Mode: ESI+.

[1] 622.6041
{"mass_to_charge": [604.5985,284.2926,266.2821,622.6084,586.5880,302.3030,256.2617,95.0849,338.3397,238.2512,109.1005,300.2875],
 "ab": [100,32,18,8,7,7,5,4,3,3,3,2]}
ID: Ion C40H80NO3+, likely [M+H]+ of C40H79NO3; structure open. Class: Sphingolipids. Confidence 1.00. Eluted at 62.0 min.
Fragment ions: 256.2617: C16H34NO+ | 266.2821: C18H36N+ | 284.2926: C18H38NO+ | 302.3030: C18H40NO2+ | 586.5880: C40H76NO+ (2 H2O lost) | 604.5985: C40H78NO2+ (H2O lost) | 622.6084: C40H80NO3+ precursor

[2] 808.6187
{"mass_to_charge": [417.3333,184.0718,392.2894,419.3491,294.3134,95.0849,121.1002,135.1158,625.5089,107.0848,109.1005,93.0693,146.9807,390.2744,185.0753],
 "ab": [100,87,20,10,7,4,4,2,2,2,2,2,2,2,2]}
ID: Ion formula C47H87NO7P+; adduct and structure open. Class: Glycerophospholipids. Confidence 0.97. Eluted at 62.1 min.
Fragment ions: 184.0718: C5H15NO4P+ | 294.3134: C20H40N+ | 392.2894: C20H43NO4P+ | 417.3333: C27H45O3+ | 419.3491: C27H47O3+

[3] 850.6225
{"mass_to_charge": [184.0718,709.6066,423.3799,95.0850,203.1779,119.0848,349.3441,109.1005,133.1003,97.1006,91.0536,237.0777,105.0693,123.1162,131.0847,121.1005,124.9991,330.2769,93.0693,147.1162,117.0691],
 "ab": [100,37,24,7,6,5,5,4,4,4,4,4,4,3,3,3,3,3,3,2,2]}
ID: Ion formula C49H89NO8P+; adduct and structure open. Class: Glycerophospholipids. Confidence 0.99. Eluted at 62.2 min.
Fragment ions: 95.0850: C7H11+ | 97.1006: C7H13+ | 109.1005: C8H13+ | 119.0848: C9H11+ | 133.1003: C10H13+ | 184.0718: C5H15NO4P+ | 203.1779: C15H23+ | 349.3441: C24H45O+ | 423.3799: C27H51O3+

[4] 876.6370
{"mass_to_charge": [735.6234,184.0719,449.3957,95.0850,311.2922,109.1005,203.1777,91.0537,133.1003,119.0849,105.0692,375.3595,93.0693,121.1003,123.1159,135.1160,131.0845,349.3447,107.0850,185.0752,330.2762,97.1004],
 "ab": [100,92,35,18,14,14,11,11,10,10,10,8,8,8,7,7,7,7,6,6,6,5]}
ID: Ion formula C51H91NO8P+; adduct and structure open. Class: Glycerophospholipids. Confidence 0.92. Eluted at 62.4 min.
Fragment ions: 91.0537: C7H7+ | 93.0693: C7H9+ | 95.0850: C7H11+ | 97.1004: C7H13+ | 105.0692: C8H9+ | 107.0850: C8H11+ | 109.1005: C8H13+ | 119.0849: C9H11+ | 121.1003: C9H13+ | 123.1159: C9H15+ | 131.0845: C10H11+ | 133.1003: C10H13+ | 135.1160: C10H15+ | 184.0719: C5H15NO4P+ | 203.1777: C15H23+ | 311.2922: C20H39O2+ | 330.2762: C22H36NO+ | 349.3447: C24H45O+ | 375.3595: C26H47O+ | 449.3957: C29H53O3+ | 735.6234: C49H83O4+ (C2H8NO4P lost)

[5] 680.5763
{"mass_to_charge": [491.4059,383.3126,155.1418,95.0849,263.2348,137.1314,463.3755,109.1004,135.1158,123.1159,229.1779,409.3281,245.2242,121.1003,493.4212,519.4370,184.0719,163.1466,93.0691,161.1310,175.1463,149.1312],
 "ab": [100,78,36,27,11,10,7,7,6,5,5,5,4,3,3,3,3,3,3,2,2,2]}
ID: [M+NH4]+ of TG 38:2, C41H74O6 (rule-based lipid annotation). Eluted at 62.5 min.
Fragment ions: 95.0849: C7H11+ | 109.1004: C8H13+ | 123.1159: C9H15+ | 135.1158: C10H15+ | 137.1314: C10H17+ | 155.1418: C10H19O+ | 229.1779: C13H25O3+ | 245.2242: C18H29+ | 263.2348: C18H31O+ | 383.3126: C23H43O4+ | 409.3281: C25H45O4+ | 463.3755: C29H51O4+ | 491.4059: C31H55O4+ (C10H23NO2 lost)

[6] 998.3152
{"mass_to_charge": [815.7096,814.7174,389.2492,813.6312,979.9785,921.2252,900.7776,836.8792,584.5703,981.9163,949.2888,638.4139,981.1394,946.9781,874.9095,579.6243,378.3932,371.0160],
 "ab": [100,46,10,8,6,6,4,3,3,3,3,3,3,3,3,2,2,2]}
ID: Not annotated. Eluted at 62.5 min.

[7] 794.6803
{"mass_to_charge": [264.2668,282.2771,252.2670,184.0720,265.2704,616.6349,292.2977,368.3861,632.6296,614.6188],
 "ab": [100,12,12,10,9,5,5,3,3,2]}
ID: Ion C48H92NO7+, likely [M+H-H2O]+ of C48H93NO8; structure open. Class: Sphingolipids. Confidence 0.99. Eluted at 62.8 min.
Fragment ions: 252.2670: C17H34N+ | 264.2668: C18H34N+ | 282.2771: C18H36NO+ | 292.2977: C20H38N+ | 616.6349: C42H82NO+ (C6H10O6 lost)

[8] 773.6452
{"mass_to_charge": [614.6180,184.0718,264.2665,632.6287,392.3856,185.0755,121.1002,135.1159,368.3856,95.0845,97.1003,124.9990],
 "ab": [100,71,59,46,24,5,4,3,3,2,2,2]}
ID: Ion formula C44H90N2O6P+; adduct and structure open. Class: Organic phosphoric acids and derivatives. Confidence 1.00. Eluted at 63.5 min.
Fragment ions: 184.0718: C5H15NO4P+ | 264.2665: C18H34N+ | 392.3856: C26H50NO+ | 614.6180: C42H80NO+ (C2H10NO5P lost) | 632.6287: C42H82NO2+ (C2H8NO4P lost)

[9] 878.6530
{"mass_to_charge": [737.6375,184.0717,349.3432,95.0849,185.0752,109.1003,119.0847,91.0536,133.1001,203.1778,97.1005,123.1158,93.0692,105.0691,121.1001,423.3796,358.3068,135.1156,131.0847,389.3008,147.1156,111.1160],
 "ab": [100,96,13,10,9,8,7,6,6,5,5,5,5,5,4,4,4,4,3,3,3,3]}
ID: Level 4: C51H93NO8P+. Eluted at 63.5 min.
Fragment ions: 91.0536: C7H7+ | 93.0692: C7H9+ | 95.0849: C7H11+ | 97.1005: C7H13+ | 105.0691: C8H9+ | 109.1003: C8H13+ | 119.0847: C9H11+ | 121.1001: C9H13+ | 123.1158: C9H15+ | 133.1001: C10H13+ | 135.1156: C10H15+ | 184.0717: C5H15NO4P+ | 203.1778: C15H23+ | 349.3432: C24H45O+ | 358.3068: C24H40NO+ | 423.3796: C27H51O3+

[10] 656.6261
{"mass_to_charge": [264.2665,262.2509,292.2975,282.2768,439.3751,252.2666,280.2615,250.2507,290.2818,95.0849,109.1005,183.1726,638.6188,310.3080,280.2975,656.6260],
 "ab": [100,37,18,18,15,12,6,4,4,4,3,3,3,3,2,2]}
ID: Lipid: Cer 44:3;O2 (C44H83NO3, [M+H-H2O]+). Eluted at 63.6 min.
Fragment ions: 250.2507: C17H32N+ | 252.2666: C17H34N+ | 262.2509: C18H32N+ | 264.2665: C18H34N+ | 280.2615: C18H34NO+ | 282.2768: C18H36NO+ | 290.2818: C20H36N+ | 292.2975: C20H38N+ | 656.6260: C44H82NO2+ precursor

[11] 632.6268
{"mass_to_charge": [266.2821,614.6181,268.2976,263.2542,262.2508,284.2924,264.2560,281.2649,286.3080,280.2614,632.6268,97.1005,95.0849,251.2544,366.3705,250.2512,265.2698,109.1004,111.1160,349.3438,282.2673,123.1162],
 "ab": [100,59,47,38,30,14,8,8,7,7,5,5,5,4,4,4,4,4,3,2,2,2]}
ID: Ion formula C42H82NO2+; adduct and structure open. Confidence 1.00. Eluted at 63.6 min.
Fragment ions: 95.0849: C7H11+ | 97.1005: C7H13+ | 250.2512: C17H32N+ | 262.2508: C18H32N+ | 266.2821: C18H36N+ | 268.2976: C18H38N+ | 280.2614: C18H34NO+ | 284.2924: C18H38NO+ | 286.3080: C18H40NO+ | 366.3705: C24H48NO+ | 614.6181: C42H80NO+ (H2O lost) | 632.6268: C42H82NO2+ precursor

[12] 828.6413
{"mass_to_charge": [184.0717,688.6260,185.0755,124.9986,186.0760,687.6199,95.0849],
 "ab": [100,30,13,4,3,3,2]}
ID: Ion formula C47H91NO8P+; adduct and structure open. Confidence 0.98. Eluted at 63.8 min.
Fragment ions: 184.0717: C5H15NO4P+

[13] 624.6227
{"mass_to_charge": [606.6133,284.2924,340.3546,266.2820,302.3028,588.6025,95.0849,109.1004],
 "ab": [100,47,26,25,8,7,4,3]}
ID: Lipid Cer 40:0;O2 (C40H81NO3, [M+H]+), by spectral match. Class: ceramide. Eluted at 63.9 min.
Fragment ions: 95.0849: C7H11+ | 109.1004: C8H13+ | 266.2820: C18H36N+ | 284.2924: C18H38NO+ | 302.3028: C18H40NO2+ | 340.3546: C22H46NO+ | 588.6025: C40H78NO+ (2 H2O lost) | 606.6133: C40H80NO2+ (H2O lost)

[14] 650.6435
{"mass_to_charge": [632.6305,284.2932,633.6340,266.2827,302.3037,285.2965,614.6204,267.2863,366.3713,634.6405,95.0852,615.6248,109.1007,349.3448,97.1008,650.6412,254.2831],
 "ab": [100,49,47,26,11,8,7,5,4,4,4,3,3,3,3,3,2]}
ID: Ion C42H84NO3+, likely [M+H]+ of C42H83NO3; structure open. Confidence 0.97. Eluted at 64.0 min.
Fragment ions: 95.0852: C7H11+ | 266.2827: C18H36N+ | 284.2932: C18H38NO+ | 302.3037: C18H40NO2+ | 366.3713: C24H48NO+ | 614.6204: C42H80NO+ (2 H2O lost) | 632.6305: C42H82NO2+ (H2O lost) | 650.6412: C42H84NO3+ precursor

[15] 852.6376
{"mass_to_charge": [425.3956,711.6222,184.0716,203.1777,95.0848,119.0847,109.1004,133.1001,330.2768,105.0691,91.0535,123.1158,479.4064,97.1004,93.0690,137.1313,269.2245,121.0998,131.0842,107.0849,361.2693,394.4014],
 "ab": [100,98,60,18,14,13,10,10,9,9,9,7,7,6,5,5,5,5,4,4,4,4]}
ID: Ion formula C49H91NO8P+; adduct and structure open. Confidence 0.99. Eluted at 64.1 min.
Fragment ions: 91.0535: C7H7+ | 93.0690: C7H9+ | 95.0848: C7H11+ | 97.1004: C7H13+ | 105.0691: C8H9+ | 107.0849: C8H11+ | 109.1004: C8H13+ | 119.0847: C9H11+ | 121.0998: C9H13+ | 123.1158: C9H15+ | 131.0842: C10H11+ | 133.1001: C10H13+ | 137.1313: C10H17+ | 184.0716: C5H15NO4P+ | 203.1777: C15H23+ | 269.2245: C20H29+ | 330.2768: C22H36NO+ | 425.3956: C27H53O3+ | 479.4064: C30H55O4+ | 711.6222: C47H83O4+ (C2H8NO4P lost)

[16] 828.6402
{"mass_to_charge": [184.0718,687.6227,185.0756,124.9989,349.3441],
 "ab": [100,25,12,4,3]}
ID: Ion formula C47H91NO8P+; adduct and structure open. Class: Glycerophospholipids. Confidence 0.98. Eluted at 64.2 min.
Fragment ions: 184.0718: C5H15NO4P+ | 687.6227: C45H83O4+ (C2H8NO4P lost)

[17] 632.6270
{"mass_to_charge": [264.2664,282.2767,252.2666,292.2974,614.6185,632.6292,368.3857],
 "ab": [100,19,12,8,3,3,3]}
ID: Cer 18:1;O2/24:0, C42H83NO3, [M+H-H2O]+; ceramide by its class-specific fragments. Double-bond positions are not determined. Eluted at 64.9 min.
Fragment ions: 252.2666: C17H34N+ | 264.2664: C18H34N+ | 282.2767: C18H36NO+ | 292.2974: C20H38N+ | 632.6292: C42H82NO2+ precursor

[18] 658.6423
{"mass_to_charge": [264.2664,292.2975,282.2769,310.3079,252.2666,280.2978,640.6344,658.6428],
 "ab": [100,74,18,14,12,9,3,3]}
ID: Cer 44:2;O2, C44H85NO3, [M+H-H2O]+; ceramide by its class-specific fragments. Eluted at 64.9 min.
Fragment ions: 252.2666: C17H34N+ | 264.2664: C18H34N+ | 280.2978: C19H38N+ | 282.2769: C18H36NO+ | 292.2975: C20H38N+ | 310.3079: C20H40NO+ | 658.6428: C44H84NO2+ precursor

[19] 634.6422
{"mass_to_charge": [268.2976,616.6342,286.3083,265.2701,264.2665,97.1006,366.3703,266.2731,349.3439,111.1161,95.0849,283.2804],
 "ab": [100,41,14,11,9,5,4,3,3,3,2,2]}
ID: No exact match. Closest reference: Cer 42:2;O2 ([M+H-H2O]+ 630.6184), shifted by +4.0313 (+H4). That gives C42H84NO2+. Likely change: four more hydrogens. The formula is firmer than the structure. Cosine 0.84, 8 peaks. Eluted at 64.9 min.
Fragment ions: 264.2665: C18H34N+ | 268.2976: C18H38N+ | 286.3083: C18H40NO+ | 616.6342: C42H82NO+ (H2O lost)

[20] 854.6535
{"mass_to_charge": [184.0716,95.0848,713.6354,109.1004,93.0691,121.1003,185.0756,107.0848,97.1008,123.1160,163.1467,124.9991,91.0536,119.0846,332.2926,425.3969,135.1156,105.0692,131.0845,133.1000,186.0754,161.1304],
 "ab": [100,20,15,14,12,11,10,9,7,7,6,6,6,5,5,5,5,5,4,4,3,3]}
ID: Level 4: C49H93NO8P+. Eluted at 65.2 min.
Fragment ions: 91.0536: C7H7+ | 93.0691: C7H9+ | 95.0848: C7H11+ | 97.1008: C7H13+ | 105.0692: C8H9+ | 107.0848: C8H11+ | 109.1004: C8H13+ | 119.0846: C9H11+ | 121.1003: C9H13+ | 123.1160: C9H15+ | 124.9991: C2H6O4P+ | 131.0845: C10H11+ | 133.1000: C10H13+ | 135.1156: C10H15+ | 163.1467: C12H19+ | 184.0716: C5H15NO4P+ | 332.2926: C22H38NO+ | 425.3969: C27H53O3+

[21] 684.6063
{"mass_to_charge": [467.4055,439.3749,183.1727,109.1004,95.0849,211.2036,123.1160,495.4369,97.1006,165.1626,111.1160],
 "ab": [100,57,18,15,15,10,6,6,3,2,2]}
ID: [M+NH4]+ of TG 38:0, C41H78O6 (rule-based lipid annotation). Eluted at 65.3 min.
Fragment ions: 95.0849: C7H11+ | 109.1004: C8H13+ | 123.1160: C9H15+ | 183.1727: C12H23O+ | 211.2036: C14H27O+ | 439.3749: C27H51O4+ | 467.4055: C29H55O4+ | 495.4369: C31H59O4+ (C10H23NO2 lost)

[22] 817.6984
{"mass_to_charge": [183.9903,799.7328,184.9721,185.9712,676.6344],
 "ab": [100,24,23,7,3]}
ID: Unknown. Eluted at 65.6 min.

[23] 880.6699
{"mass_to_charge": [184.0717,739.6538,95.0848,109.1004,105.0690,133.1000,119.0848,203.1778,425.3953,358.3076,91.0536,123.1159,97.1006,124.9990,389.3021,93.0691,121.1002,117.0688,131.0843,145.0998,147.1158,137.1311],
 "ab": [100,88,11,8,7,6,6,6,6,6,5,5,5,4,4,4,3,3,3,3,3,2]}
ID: Ion formula C51H95NO8P+; adduct and structure open. Class: Glycerophospholipids. Confidence 0.98. Eluted at 65.8 min.
Fragment ions: 91.0536: C7H7+ | 95.0848: C7H11+ | 97.1006: C7H13+ | 105.0690: C8H9+ | 109.1004: C8H13+ | 119.0848: C9H11+ | 123.1159: C9H15+ | 124.9990: C2H6O4P+ | 133.1000: C10H13+ | 184.0717: C5H15NO4P+ | 203.1778: C15H23+ | 358.3076: C24H40NO+ | 389.3021: C25H41O3+ | 425.3953: C27H53O3+ | 739.6538: C49H87O4+ (C2H8NO4P lost)

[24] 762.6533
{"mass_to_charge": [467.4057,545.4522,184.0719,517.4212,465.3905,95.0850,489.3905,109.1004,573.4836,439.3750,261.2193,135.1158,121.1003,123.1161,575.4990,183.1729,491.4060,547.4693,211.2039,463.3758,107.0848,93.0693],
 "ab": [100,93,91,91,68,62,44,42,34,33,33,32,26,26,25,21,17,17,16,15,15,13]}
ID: [M+NH4]+ of TG 44:3, C47H84O6 (rule-based lipid annotation). Sum composition; the individual chains are not resolved. Eluted at 66.2 min.
Fragment ions: 93.0693: C7H9+ | 95.0850: C7H11+ | 107.0848: C8H11+ | 109.1004: C8H13+ | 121.1003: C9H13+ | 123.1161: C9H15+ | 135.1158: C10H15+ | 183.1729: C12H23O+ | 211.2039: C14H27O+ | 261.2193: C18H29O+ | 439.3750: C27H51O4+ | 463.3758: C29H51O4+ | 465.3905: C29H53O4+ | 467.4057: C29H55O4+ | 489.3905: C31H53O4+ | 491.4060: C31H55O4+ | 517.4212: C33H57O4+ | 545.4522: C35H61O4+ | 547.4693: C35H63O4+ | 573.4836: C37H65O4+ (C10H23NO2 lost) | 575.4990: C37H67O4+ (C10H21NO2 lost)

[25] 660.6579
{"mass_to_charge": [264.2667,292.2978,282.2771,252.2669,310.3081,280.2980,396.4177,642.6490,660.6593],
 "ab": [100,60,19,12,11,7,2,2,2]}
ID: [M+H-H2O]+ of Cer 44:1;O2, C44H87NO3 (rule-based lipid annotation). Only the total of carbons and double bonds is known. Eluted at 66.6 min.
Fragment ions: 252.2669: C17H34N+ | 264.2667: C18H34N+ | 280.2980: C19H38N+ | 282.2771: C18H36NO+ | 292.2978: C20H38N+ | 310.3081: C20H40NO+ | 660.6593: C44H86NO2+ precursor

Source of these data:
Species: Mus musculus
Preparation in this study: Modified Folch chloroform-methanol-water extraction; lipid layer in methanol; nanoUPLC HSS T3 column, 90 min gradient; Velos Orbitrap, HCD and CID, positive mode.
Strain: C57BL/6J
Material: lung
Method: LC-MS/MS lipidomics, HSS T3 column, Velos Orbitrap, positive mode
Dataset: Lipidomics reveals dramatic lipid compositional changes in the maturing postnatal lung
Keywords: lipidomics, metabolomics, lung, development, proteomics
